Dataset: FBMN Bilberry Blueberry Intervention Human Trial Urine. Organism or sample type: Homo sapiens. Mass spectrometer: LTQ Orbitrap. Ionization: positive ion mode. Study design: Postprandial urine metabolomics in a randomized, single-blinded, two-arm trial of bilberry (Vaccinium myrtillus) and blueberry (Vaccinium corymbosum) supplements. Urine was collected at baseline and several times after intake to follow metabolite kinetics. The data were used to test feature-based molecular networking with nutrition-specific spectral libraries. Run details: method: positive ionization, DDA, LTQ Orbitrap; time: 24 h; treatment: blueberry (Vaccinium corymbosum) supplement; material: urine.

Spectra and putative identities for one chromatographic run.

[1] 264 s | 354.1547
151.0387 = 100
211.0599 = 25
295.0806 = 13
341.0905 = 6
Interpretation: Composition C17H24NO7+; not identified further. Estimated probability 1.00.

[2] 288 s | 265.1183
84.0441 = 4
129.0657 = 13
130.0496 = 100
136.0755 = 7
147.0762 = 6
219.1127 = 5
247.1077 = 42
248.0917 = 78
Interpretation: [M+H]+ of Phenylacetylglutamine (C13H16N2O4); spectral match. NC(=O)CCC(NC(=O)Cc1ccccc1)C(=O)O

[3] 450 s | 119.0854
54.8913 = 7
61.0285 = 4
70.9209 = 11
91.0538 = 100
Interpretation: Composition C9H11+; not identified further. Estimated probability 1.00.

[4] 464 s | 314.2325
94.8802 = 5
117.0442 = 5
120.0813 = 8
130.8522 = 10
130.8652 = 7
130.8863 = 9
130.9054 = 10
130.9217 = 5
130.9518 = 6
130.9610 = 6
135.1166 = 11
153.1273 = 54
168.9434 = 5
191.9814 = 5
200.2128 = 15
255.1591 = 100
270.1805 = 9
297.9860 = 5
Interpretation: Composition C17H32NO4+; not identified further. Estimated probability 0.97.
